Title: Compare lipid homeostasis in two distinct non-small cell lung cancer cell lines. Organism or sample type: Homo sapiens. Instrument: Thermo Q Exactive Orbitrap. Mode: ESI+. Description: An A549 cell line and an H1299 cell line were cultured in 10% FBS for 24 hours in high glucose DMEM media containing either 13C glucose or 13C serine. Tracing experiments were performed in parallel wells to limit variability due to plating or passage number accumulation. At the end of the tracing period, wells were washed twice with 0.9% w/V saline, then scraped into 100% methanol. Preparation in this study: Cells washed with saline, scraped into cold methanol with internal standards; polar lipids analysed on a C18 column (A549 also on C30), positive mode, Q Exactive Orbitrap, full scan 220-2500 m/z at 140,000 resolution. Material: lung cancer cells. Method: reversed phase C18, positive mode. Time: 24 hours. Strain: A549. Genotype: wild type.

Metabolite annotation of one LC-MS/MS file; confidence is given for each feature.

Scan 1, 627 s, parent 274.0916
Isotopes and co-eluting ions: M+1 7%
Intense | 121.0282 [C7H5O2+], 167.0334 [C8H7O4+], 197.0441 [C9H9O5+ (loss of C2H7NO2)]
Moderate | 60.0445 [C2H6NO+], 138.0547 [C7H8NO2+], 150.0553 [C8H8NO2+], 151.0388 [C8H7O3+], 166.0495 [C8H8NO3+], 178.0498 [C9H8NO3+ (loss of C2H8O4)], 179.0332 [C9H7O4+ (loss of C2H9NO3)], 196.0596 [C9H10NO4+ (loss of C2H6O3)], 214.0710 [C9H12NO5+ (loss of C2H4O2)], 274.0911 [C11H16NO7+ precursor]
Faint | 79.0546 [C6H7+], 84.0444 [C4H6NO+], 91.9984 [CH2NO4+], 96.0442 [C5H6NO+], 98.0606 [C5H8NO+], 103.0391 [C4H7O3+], 110.0599 [C6H8NO+], 112.0392 [C5H6NO2+], 120.0444 [C7H6NO+], 122.0602 [C7H8NO+], 123.0435 [C7H7O2+], 125.0233 [C6H5O3+], 126.0553 [C6H8NO2+], 152.0706 [C8H10NO2+], 154.0505 [C7H8NO3+], 168.0661 [C8H10NO3+], 172.0598 [C7H10NO4+], 182.0454 [C8H8NO4+ (loss of C3H8O3)], 184.0601 [C8H10NO4+ (loss of C3H6O3)], 186.0758 [C8H12NO4+ (loss of C3H4O3)], 215.0540 [C9H11O6+ (loss of C2H5NO)], 232.0803 [C9H14NO6+ (loss of C2H2O)], 256.0799
Interpretation: Likely formula C11H19NO9 ([M+H-2H2O]+, ion C11H16NO7+). Likely class: Organooxygen compounds. Confidence 0.91.
Chance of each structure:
  N-acetylneuraminate, CC(=O)NC1C(O)CC(O)(C(=O)O)OC1C(O)C(O)CO as [M+H-2H2O]+ 0.30
  5-N-Acetyl-2-deoxy-2,3-didehydro-neuraminic acid, CC(=O)NC1C(O)C=C(C(=O)O)OC1C(O)C(O)CO as [M+H-H2O]+ 0.21
  N-acetyl-2,7-anhydro-alpha-neuraminic acid, CC(=O)NC1C(O)CC2(C(=O)O)OC(C(O)CO)C1O2 as [M+H-H2O]+ 0.04
  CC(=O)NC1C2CC(O)(OC1C(O)C(O)CO)C(=O)O2 as [M+H-H2O]+ 0.04
  other 0.41

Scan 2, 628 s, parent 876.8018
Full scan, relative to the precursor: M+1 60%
Intense | 95.0853 [C7H11+], 264.2682 [C18H34N+], 577.5170 [C37H69O4+], 603.5294
Moderate | 67.0541 [C5H7+], 69.0696 [C5H9+], 71.0856 [C5H11+], 81.0697 [C6H9+], 83.0854 [C6H11+], 85.1012 [C6H13+], 97.1004 [C7H13+], 109.1009 [C8H13+], 121.0215, 121.1011 [C9H13+], 170.0569 [C8H10O4+•], 210.1652, 235.0515, 265.2718, 350.0165, 576.6479, 646.2239, 675.8193, 707.6265
Interpretation: The ion is C55H106NO6+. Confidence 0.98.

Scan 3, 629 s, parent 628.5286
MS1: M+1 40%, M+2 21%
Intense | 55.0544 [C4H7+], 67.0542 [C5H7+], 69.0698 [C5H9+], 79.0542 [C6H7+], 81.0697 [C6H9+], 83.0853 [C6H11+], 91.0541 [C7H7+], 93.0697 [C7H9+], 95.0853 [C7H11+], 97.1012 [C7H13+], 105.0697 [C8H9+], 107.0852 [C8H11+], 109.1010 [C8H13+], 119.0853 [C9H11+], 121.1011 [C9H13+], 342.2992 [C20H40NO3+]
Moderate | 57.0699 [C4H9+], 71.0853 [C5H11+], 85.1011 [C6H13+], 97.0645 [C6H9O+], 111.1162 [C8H15+], 117.0697 [C9H9+], 123.1165 [C9H15+], 131.0852 [C10H11+], 133.1009 [C10H13+], 135.1165 [C10H15+], 149.1320 [C11H17+], 203.1791 [C15H23+], 628.5242 [C40H70NO4+ precursor]
Faint | 113.0963 [C7H13O+], 145.1008 [C11H13+], 147.1170 [C11H15+], 171.1161 [C13H15+], 189.1266 [C13H17O+], 265.2522 [C18H33O+], 306.1176
Interpretation: Precursor ion composition C40H70NO4+; no structure assigned.

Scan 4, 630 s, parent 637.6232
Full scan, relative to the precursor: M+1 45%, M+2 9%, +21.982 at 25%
Intense | 100.1118 [C6H14N+], 355.3670 [C22H47N2O+], 381.3827 [C24H49N2O+], 619.6120 [C40H79N2O2+ (loss of H2O)]
Moderate | 117.1387 [C6H17N2+], 338.3415 [C22H44NO+], 364.3560 [C24H46NO+]
Faint | 83.0852, 95.0855 [C7H11+], 351.3311, 355.3251, 505.4634
Interpretation: Likely formula C40H80N2O3 ([M+H]+, ion C40H81N2O3+). Likely class: Fatty Acyls. Confidence 0.98.

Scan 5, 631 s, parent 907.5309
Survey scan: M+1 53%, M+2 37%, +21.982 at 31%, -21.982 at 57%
Intense | 283.0185 [C6H13NaO9P+]
Moderate | 647.4996
Faint | 67.0542, 81.0697 [C6H9+], 83.0854, 91.0541 [C7H7+], 95.0857 [C7H11+], 97.1011 [C7H13+], 105.0700, 109.1008, 121.1008, 203.0518 [C6H12NaO6+], 265.0070 [C6H11NaO8P+], 286.9893, 339.2889 [C21H39O3+], 625.5165, 630.5349
Interpretation: Likely formula C47H81O13P ([M+Na]+, ion C47H81NaO13P+). Likely class: Glycerophospholipids. Confidence 0.95.

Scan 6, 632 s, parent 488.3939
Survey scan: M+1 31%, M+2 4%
Intense | 57.0700 [C4H9+], 127.1115 [C8H15O+], 327.2523 [C19H35O4+]
Moderate | 109.1010 [C8H13+]
Faint | 67.0541 [C5H7+]
Interpretation: The ion is C27H54NO6+. Likely class: Glycerolipids. Confidence 1.00.

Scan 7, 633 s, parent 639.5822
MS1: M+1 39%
Intense | 105.0697 [C8H9+], 358.3092 [C24H40NO+], 384.3248 [C26H42NO+]
Moderate | 117.0698 [C9H9+], 122.0964 [C8H12N+], 131.0852 [C10H11+], 184.0728, 621.6156
Faint | 81.0696 [C6H9+], 83.0852 [C6H11+], 91.0541 [C7H7+], 95.0854 [C7H11+], 100.1116 [C6H14N+], 101.1152, 109.1011 [C8H13+], 117.1387, 121.1010, 143.0857, 145.1006 [C11H13+], 169.0350, 185.0296, 187.1476 [C14H19+], 267.0160, 355.2984 [C25H39O+], 355.3659, 356.3697, 357.3762, 375.3351 [C24H43N2O+], 382.3867, 383.3893, 405.3178, 484.9765, 623.8228
Interpretation: Level 4: C42H75N2O2+.

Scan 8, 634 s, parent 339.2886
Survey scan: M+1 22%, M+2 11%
Intense | 57.0336 [C3H5O+], 57.0700 [C4H9+], 69.0698 [C5H9+], 81.0696 [C6H9+], 83.0854 [C6H11+], 95.0854 [C7H11+], 97.1011 [C7H13+], 135.1168 [C10H15+], 339.2882 [C21H39O3+ precursor]
Moderate | 55.0544 [C4H7+], 67.0541 [C5H7+], 71.0854 [C5H11+], 85.1008 [C6H13+], 93.0697 [C7H9+], 97.0647 [C6H9O+], 107.0851 [C8H11+], 109.1012 [C8H13+], 111.0800 [C7H11O+], 111.1168 [C8H15+], 121.1009 [C9H13+], 123.1169 [C9H15+], 149.1323 [C11H17+], 163.1478 [C12H19+], 247.2420 [C18H31+ (loss of C3H8O3)], 257.2654
Faint | 64.0105, 79.0541 [C6H7+], 91.9912, 265.2514 [C18H33O+ (loss of C3H6O2)], 291.3357
Interpretation: The ion is C21H39O3+. Likely class: Glycerolipids. May be an in-source fragment. Confidence 1.00.

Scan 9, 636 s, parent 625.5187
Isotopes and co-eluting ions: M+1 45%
Intense | 55.0544 [C4H7+], 67.0543 [C5H7+], 69.0699 [C5H9+], 79.0542 [C6H7+], 81.0697 [C6H9+], 83.0852 [C6H11+], 91.0542 [C7H7+], 93.0697 [C7H9+], 95.0854 [C7H11+], 97.1010 [C7H13+], 105.0697 [C8H9+], 107.0851 [C8H11+], 119.0854 [C9H11+], 121.1014 [C9H13+], 133.1011 [C10H13+], 171.0136, 339.2880 [C21H39O3+]
Moderate | 57.0700 [C4H9+], 71.0854 [C5H11+], 109.1008 [C8H13+], 111.1168 [C8H15+], 123.1168 [C9H15+], 129.0702 [C10H9+], 131.0852 [C10H11+], 135.1168 [C10H15+], 137.1318 [C10H17+], 139.1128, 145.1002 [C11H13+], 147.1163 [C11H15+], 203.1789 [C15H23+], 265.2537, 393.2927, 484.8106, 543.5100, 567.7723, 625.5157 [C41H69O4+ precursor]
Interpretation: The ion is C41H69O4+. Likely class: Glycerolipids. Confidence 0.99.

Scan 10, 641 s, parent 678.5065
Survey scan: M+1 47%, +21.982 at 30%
Intense | 184.0731 [C5H15NO4P+]
Faint | 86.0963 [C5H12N+], 124.9994
Interpretation: PC 28:0, C36H72NO8P, [M+H]+; phosphatidylcholine by its class-specific fragments.

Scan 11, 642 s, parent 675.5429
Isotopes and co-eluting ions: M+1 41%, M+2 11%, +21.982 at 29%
Intense | 184.0730 [C5H15NO4P+]
Faint | 86.0962 [C5H12N+]
Interpretation: [M+H]+ of SM 32:1;O2, C37H75N2O6P (rule-based lipid annotation).

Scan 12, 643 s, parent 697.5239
Intense | 184.0730
Moderate | 86.0961 [C5H12N+], 514.4582 [C32H61NNaO2+]
Faint | 124.9997, 146.9814 [C2H5NaO4P+], 185.0767, 638.4528 [C34H66NNaO6P+ (loss of C3H9N)]
Interpretation: The ion is C37H75N2NaO6P+. Confidence 0.92.

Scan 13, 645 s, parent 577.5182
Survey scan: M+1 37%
Intense | 57.0700 [C4H9+], 67.0541 [C5H7+], 69.0697 [C5H9+], 71.0855 [C5H11+], 81.0697 [C6H9+], 83.0854 [C6H11+], 85.1011 [C6H13+], 95.0853 [C7H11+], 109.1012 [C8H13+], 577.5185 [C37H69O4+ precursor]
Moderate | 55.0543 [C4H7+], 93.0696 [C7H9+], 97.1010 [C7H13+], 107.0853 [C8H11+], 121.1007 [C9H13+], 123.1166 [C9H15+], 135.1164 [C10H15+]
Faint | 111.1167 [C8H15+], 149.1309, 170.9545, 171.8776, 214.8180, 215.9858, 256.9762
Interpretation: The ion is C37H69O4+. Confidence 1.00.

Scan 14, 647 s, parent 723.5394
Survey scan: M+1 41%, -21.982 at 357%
Intense | 86.0963 [C5H12N+], 146.9815 [C2H5NaO4P+], 540.4738 [C34H63NNaO2+]
Moderate | 664.4640 [C36H68NNaO6P+ (loss of C3H9N)]
Faint | 184.0733, 280.2621, 500.4798
Interpretation: [M+Na]+ of SM 34:2;O2, C39H77N2O6P. Confidence 0.98.

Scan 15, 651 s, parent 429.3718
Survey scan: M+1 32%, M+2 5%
Intense | 165.0908 [C10H13O2+]
Moderate | 57.0700 [C4H9+], 163.1114 [C11H15O+], 177.0908 [C11H13O2+], 191.1061 [C12H15O2+], 205.1219 [C13H17O2+], 429.3723 [C29H49O2+ precursor]
Faint | 69.0698, 71.0855 [C5H11+], 81.0697, 83.0855, 85.1011 [C6H13+], 95.0854 [C7H11+], 97.1010, 98.9839, 109.1011, 149.0959 [C10H13O+], 173.1326, 175.1118 [C12H15O+], 201.1271, 219.1377 [C14H19O2+], 233.1537 [C15H21O2+]
Interpretation: The ion is C29H49O2+. Likely class: Prenol lipids. Confidence 0.99.

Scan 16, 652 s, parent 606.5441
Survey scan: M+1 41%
Intense | 55.0544 [C4H7+], 67.0542 [C5H7+], 69.0698 [C5H9+], 81.0697 [C6H9+], 83.0854 [C6H11+], 95.0853 [C7H11+], 97.1010 [C7H13+], 109.1009 [C8H13+], 121.1009 [C9H13+], 135.1167 [C10H15+], 265.2518 [C18H33O+], 606.5427 [C38H72NO4+ precursor]
Moderate | 57.0700 [C4H9+], 71.0854 [C5H11+], 79.0541 [C6H7+], 85.1010 [C6H13+], 93.0699 [C7H9+], 107.0853 [C8H11+], 111.1167 [C8H15+], 123.1170 [C9H15+], 149.1317 [C11H17+], 247.2415 [C18H31+]
Faint | 71.0491 [C4H7O+], 85.0642, 97.0650, 111.0796, 113.0955, 137.1325 [C10H17+], 151.1476 [C11H19+], 153.1275, 163.1472 [C12H19+], 208.0876, 329.3488
Interpretation: Level 4: C38H68O4 | [M+NH4]+.

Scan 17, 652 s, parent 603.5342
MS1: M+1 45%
Intense | 55.0544 [C4H7+], 67.0542 [C5H7+], 69.0698 [C5H9+], 81.0697 [C6H9+], 83.0853 [C6H11+], 95.0854 [C7H11+], 97.1009 [C7H13+], 109.1010 [C8H13+], 121.1012 [C9H13+], 135.1165 [C10H15+], 265.2523 [C18H33O+], 603.5330 [C39H71O4+ precursor]
Moderate | 57.0701 [C4H9+], 71.0854 [C5H11+], 79.0541 [C6H7+], 85.1010 [C6H13+], 93.0698 [C7H9+], 107.0852 [C8H11+], 111.1169 [C8H15+], 123.1167 [C9H15+], 149.1325 [C11H17+]
Faint | 88.9546, 111.0266, 111.0804 [C7H11O+], 165.1636 [C12H21+], 229.0835, 247.2424 [C18H31+], 310.6783, 399.2491, 465.0316
Interpretation: The ion is C39H71O4+. Likely class: Glycerolipids. Confidence 1.00.

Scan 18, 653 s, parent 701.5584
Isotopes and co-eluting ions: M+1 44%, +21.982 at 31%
Intense | 184.0731 [C5H15NO4P+]
Faint | 86.0963 [C5H12N+], 384.3250 [C26H42NO+]
Interpretation: Level 3: SM 34:2;O2 | C39H77N2O6P | [M+H]+.
